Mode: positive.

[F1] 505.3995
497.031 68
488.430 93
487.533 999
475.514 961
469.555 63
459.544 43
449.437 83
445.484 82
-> No confident match or formula. Retention time: 51.2 min.

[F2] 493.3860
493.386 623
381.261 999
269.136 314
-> Ion C28H54NaO5+, likely [M+Na]+ of C28H54O5; structure open. Retention time: 53.0 min.
Fragment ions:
  269.136 C12H22NaO5+
  381.261 C20H38NaO5+ loss of C8H16
  493.386 precursor
Chance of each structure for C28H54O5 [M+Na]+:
  dioctyl 2-(8-hydroxyoctyl)-2-methylpropanedioate, CCCCCCCCOC(=O)C(C)(CCCCCCCCO)C(=O)OCCCCCCCC: 0.05
  2-ethylhexyl 6-[6-(2-ethylhexoxy)-6-oxohexoxy]hexanoate, CCCCC(CC)COC(=O)CCCCCOCCCCCC(=O)OCC(CC)CCCC: 0.05
  other: 0.90

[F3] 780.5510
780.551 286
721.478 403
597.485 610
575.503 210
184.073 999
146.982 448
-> Ion formula C42H80NNaO8P+; adduct and structure open. Likely class: Glycerophospholipids. Retention time: 52.9 min.
Fragment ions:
  146.982 C2H5NaO4P+
  721.478 C39H71NaO8P+ loss of C3H9N
  780.551 precursor

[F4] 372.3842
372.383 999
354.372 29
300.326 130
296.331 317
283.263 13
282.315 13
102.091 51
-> Ion C23H50NO2+, likely [M+H]+ of C23H49NO2; structure open. Retention time: 30.0 min.
Fragment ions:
  102.091 C5H12NO+
  282.315 C19H40N+ loss of C4H10O2
  296.331 C20H42N+ loss of C3H8O2
  300.326 C19H42NO+ loss of C4H8O
  354.372 C23H48NO+ loss of H2O
  372.383 precursor

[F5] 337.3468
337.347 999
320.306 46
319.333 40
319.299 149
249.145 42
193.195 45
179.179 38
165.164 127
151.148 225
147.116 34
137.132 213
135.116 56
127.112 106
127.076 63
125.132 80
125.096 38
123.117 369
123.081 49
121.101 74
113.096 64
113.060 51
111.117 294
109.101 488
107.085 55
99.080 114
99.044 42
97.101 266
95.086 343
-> Ion formula C23H45O+; adduct and structure open. Retention time: 34.6 min.
Fragment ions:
  95.086 C7H11+
  97.101 C7H13+
  99.080 C6H11O+
  107.085 C8H11+
  109.101 C8H13+
  111.117 C8H15+
  113.096 C7H13O+
  121.101 C9H13+
  123.117 C9H15+
  125.096 C8H13O+
  125.132 C9H17+
  127.112 C8H15O+
  135.116 C10H15+
  137.132 C10H17+
  151.148 C11H19+ loss of C12H26O
  165.164 C12H21+ loss of C11H24O
  179.179 C13H23+ loss of C10H22O
  193.195 C14H25+ loss of C9H20O
  337.347 precursor

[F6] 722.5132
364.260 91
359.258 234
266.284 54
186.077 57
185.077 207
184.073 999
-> Ion formula C41H73NO7P+; adduct and structure open. Retention time: 53.3 min.
Fragment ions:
  184.073 C5H15NO4P+
  266.284 C18H36N+
  359.258 C23H35O3+
  364.260 C18H39NO4P+

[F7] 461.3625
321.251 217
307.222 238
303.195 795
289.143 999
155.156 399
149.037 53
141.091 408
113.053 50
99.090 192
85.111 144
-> No confident match or formula. Retention time: 49.2 min.

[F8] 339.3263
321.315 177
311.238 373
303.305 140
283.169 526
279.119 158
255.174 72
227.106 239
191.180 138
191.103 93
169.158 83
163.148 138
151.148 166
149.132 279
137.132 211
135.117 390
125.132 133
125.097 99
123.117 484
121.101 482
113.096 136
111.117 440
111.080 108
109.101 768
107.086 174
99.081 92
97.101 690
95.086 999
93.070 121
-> Ion C22H43O2+, likely [M+H]+ of C22H42O2; structure open. Retention time: 32.8 min.
Fragment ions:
  93.070 C7H9+
  95.086 C7H11+
  97.101 C7H13+
  99.081 C6H11O+
  107.086 C8H11+
  109.101 C8H13+
  111.080 C7H11O+
  111.117 C8H15+
  113.096 C7H13O+
  121.101 C9H13+
  123.117 C9H15+
  125.097 C8H13O+
  125.132 C9H17+
  135.117 C10H15+
  137.132 C10H17+
  149.132 C11H17+ loss of C11H26O2
  151.148 C11H19+ loss of C11H24O2
  163.148 C12H19+ loss of C10H24O2
  169.158 C11H21O+ loss of C11H22O
  303.305 C22H39+ loss of 2 H2O
  321.315 C22H41O+ loss of H2O

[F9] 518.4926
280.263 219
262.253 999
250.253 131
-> Ion formula C34H64NO2+; adduct and structure open. Retention time: 53.1 min.
Fragment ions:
  250.253 C17H32N+
  262.253 C18H32N+
  280.263 C18H34NO+

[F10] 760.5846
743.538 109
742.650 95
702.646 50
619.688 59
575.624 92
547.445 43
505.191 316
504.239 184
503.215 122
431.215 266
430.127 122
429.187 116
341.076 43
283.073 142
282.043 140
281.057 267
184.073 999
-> phosphatidylcholine; PC 34:1; C42H82NO8P; [M+H]+. Retention time: 42.0 min.
Fragment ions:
  184.073 C5H15NO4P+
  281.057 C13H14O5P+
  283.073 C13H16O5P+
  547.445 C31H64O5P+

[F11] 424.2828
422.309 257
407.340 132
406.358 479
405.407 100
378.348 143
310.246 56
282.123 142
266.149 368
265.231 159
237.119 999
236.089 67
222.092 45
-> No annotation. Retention time: 26.8 min.

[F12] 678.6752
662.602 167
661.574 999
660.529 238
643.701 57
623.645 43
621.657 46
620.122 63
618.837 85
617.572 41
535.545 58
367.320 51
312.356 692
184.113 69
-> No annotation. Retention time: 39.2 min.

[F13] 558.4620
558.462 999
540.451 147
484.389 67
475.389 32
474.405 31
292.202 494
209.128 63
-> Ion C34H60N3O3+, likely [M+H]+ of C34H59N3O3; structure open. Retention time: 40.9 min.
Fragment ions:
  209.128 C11H17N2O2+
  292.202 C16H26N3O2+
  474.405 C29H52N3O2+ loss of C5H8O
  475.389 C29H51N2O3+ loss of C5H9N
  484.389 C30H50N3O2+ loss of C4H10O
  540.451 C34H58N3O2+ loss of H2O
  558.462 precursor

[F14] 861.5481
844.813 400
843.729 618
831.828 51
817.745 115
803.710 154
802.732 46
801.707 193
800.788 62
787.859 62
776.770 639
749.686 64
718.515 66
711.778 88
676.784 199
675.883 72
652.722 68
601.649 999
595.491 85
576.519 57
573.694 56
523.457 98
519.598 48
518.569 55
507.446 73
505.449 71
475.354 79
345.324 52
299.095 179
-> Unknown. Retention time: 47.1 min.

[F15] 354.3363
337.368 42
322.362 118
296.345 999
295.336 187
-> Ion formula C22H44NO2+; adduct and structure open. Retention time: 42.1 min.
Fragment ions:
  295.336 C21H43+ loss of CHNO2

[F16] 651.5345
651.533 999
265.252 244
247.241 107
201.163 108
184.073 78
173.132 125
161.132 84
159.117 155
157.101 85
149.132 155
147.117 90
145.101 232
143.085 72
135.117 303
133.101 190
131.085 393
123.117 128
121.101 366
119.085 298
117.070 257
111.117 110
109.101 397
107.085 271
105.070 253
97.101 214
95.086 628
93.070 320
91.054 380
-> Ion C43H71O4+, likely [M+H-H2O]+ of C43H72O5; structure open. Likely class: Glycerolipids. Retention time: 46.4 min.
Fragment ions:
  91.054 C7H7+
  93.070 C7H9+
  95.086 C7H11+
  97.101 C7H13+
  105.070 C8H9+
  107.085 C8H11+
  109.101 C8H13+
  111.117 C8H15+
  117.070 C9H9+
  119.085 C9H11+
  121.101 C9H13+
  123.117 C9H15+
  131.085 C10H11+
  133.101 C10H13+
  135.117 C10H15+
  143.085 C11H11+
  145.101 C11H13+
  147.117 C11H15+
  149.132 C11H17+
  157.101 C12H13+
  159.117 C12H15+
  161.132 C12H17+
  173.132 C13H17+
  184.073 C9H12O4+•
  201.163 C15H21+
  247.241 C18H31+
  265.252 C18H33O+
  651.533 precursor

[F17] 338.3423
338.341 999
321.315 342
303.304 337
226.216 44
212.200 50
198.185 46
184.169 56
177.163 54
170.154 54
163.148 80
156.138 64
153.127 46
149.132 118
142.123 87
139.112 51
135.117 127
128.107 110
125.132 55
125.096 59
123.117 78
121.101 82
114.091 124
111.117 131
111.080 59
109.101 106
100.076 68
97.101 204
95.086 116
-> Ion formula C22H44NO+; adduct and structure open. Retention time: 38.4 min.
Fragment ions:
  95.086 C7H11+
  97.101 C7H13+
  100.076 C5H10NO+
  109.101 C8H13+
  111.080 C7H11O+
  111.117 C8H15+
  114.091 C6H12NO+
  121.101 C9H13+
  123.117 C9H15+
  125.096 C8H13O+
  125.132 C9H17+
  128.107 C7H14NO+
  135.117 C10H15+
  139.112 C9H15O+ loss of C13H29N
  142.123 C8H16NO+ loss of C14H28
  149.132 C11H17+ loss of C11H27NO
  153.127 C10H17O+ loss of C12H27N
  156.138 C9H18NO+ loss of C13H26
  163.148 C12H19+ loss of C10H25NO
  170.154 C10H20NO+ loss of C12H24
  177.163 C13H21+ loss of C9H23NO
  184.169 C11H22NO+ loss of C11H22
  198.185 C12H24NO+ loss of C10H20
  212.200 C13H26NO+ loss of C9H18
  226.216 C14H28NO+ loss of C8H16
  303.304 C22H39+ loss of H2O + NH3
  321.315 C22H41O+ loss of NH3
  338.341 precursor

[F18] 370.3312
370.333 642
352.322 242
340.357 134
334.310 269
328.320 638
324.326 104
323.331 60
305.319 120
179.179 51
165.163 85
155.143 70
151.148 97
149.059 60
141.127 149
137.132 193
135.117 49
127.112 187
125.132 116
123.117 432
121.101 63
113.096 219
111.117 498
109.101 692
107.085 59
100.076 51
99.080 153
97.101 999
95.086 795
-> Ion C22H44NO3+, likely [M+H]+ of C22H43NO3; structure open. Retention time: 33.3 min.
Fragment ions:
  95.086 C7H11+
  97.101 C7H13+
  99.080 C6H11O+
  100.076 C5H10NO+
  107.085 C8H11+
  109.101 C8H13+
  111.117 C8H15+
  113.096 C7H13O+
  121.101 C9H13+
  123.117 C9H15+
  125.132 C9H17+
  127.112 C8H15O+
  135.117 C10H15+
  137.132 C10H17+
  141.127 C9H17O+
  151.148 C11H19+
  155.143 C10H19O+
  165.163 C12H21+
  179.179 C13H23+ loss of C9H21NO3
  324.326 C21H42NO+ loss of CH2O2
  328.320 C20H42NO2+ loss of C2H2O
  334.310 C22H40NO+ loss of 2 H2O
  352.322 C22H42NO2+ loss of H2O
  370.333 precursor

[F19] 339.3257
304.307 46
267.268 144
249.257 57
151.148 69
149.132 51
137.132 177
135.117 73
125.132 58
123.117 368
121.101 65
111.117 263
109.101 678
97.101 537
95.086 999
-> Ion C22H43O2+, likely [M+H]+ of C22H42O2; structure open. Retention time: 40.7 min.
Fragment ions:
  95.086 C7H11+
  97.101 C7H13+
  109.101 C8H13+
  111.117 C8H15+
  121.101 C9H13+
  123.117 C9H15+
  125.132 C9H17+
  135.117 C10H15+
  137.132 C10H17+
  149.132 C11H17+ loss of C11H26O2
  151.148 C11H19+ loss of C11H24O2
  249.257 C18H33+ loss of C4H10O2
  267.268 C18H35O+ loss of C4H8O

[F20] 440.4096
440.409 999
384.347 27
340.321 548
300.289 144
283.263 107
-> Ion C27H54NO3+, likely [M+H]+ of C27H53NO3; structure open. Retention time: 43.3 min.
Fragment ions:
  283.263 C18H35O2+ loss of C9H19NO
  300.289 C18H38NO2+ loss of C9H16O
  340.321 C21H42NO2+ loss of C6H12O
  384.347 C23H46NO3+ loss of C4H8
  440.409 precursor
Chance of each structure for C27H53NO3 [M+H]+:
  CCCCCCCCCCCCCCCC(=O)OCCN1C(C)(C)CC(O)CC1(C)C (in silico): 0.20
  other: 0.80

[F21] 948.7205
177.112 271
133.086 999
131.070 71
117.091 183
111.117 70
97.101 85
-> Ion C48H102NO16+, likely [M+NH4]+ of C48H98O16; structure open. Retention time: 30.1 min.
Fragment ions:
  97.101 C7H13+
  111.117 C8H15+
  117.091 C6H13O2+
  131.070 C6H11O3+
  133.086 C6H13O3+
  177.112 C8H17O4+
Chance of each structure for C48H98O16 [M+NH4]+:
  CCCCCCCCCCCCCCCCCCOCCOCCOCCOCCOCCOCCOCCOCCOCCOCCOCCOCCOCCOCCOCCO: 0.60
  other: 0.40

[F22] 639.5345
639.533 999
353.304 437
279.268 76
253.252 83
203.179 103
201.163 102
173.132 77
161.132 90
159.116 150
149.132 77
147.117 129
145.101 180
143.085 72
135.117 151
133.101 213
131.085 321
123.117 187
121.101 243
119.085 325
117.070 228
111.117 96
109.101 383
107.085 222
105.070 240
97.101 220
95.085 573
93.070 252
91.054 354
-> Tentative composition C42H71O4+. Retention time: 48.5 min.
Fragment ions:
  91.054 C7H7+
  93.070 C7H9+
  95.085 C7H11+
  97.101 C7H13+
  105.070 C8H9+
  107.085 C8H11+
  109.101 C8H13+
  111.117 C8H15+
  117.070 C9H9+
  119.085 C9H11+
  121.101 C9H13+
  123.117 C9H15+
  131.085 C10H11+
  133.101 C10H13+
  135.117 C10H15+
  143.085 C11H11+
  145.101 C11H13+
  147.117 C11H15+
  149.132 C11H17+
  159.116 C12H15+
  161.132 C12H17+
  173.132 C13H17+
  201.163 C15H21+
  203.179 C15H23+
  253.252 C17H33O+
  279.268 C19H35O+
  353.304 C22H41O3+
  639.533 precursor

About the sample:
Sample origin: Homo sapiens
Acquired on: LTQ Orbitrap Velos
Material: primary lung fibroblasts
Treatment: icMERS-CoV infection
Method: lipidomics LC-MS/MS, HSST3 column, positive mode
Time: 48 h
Title: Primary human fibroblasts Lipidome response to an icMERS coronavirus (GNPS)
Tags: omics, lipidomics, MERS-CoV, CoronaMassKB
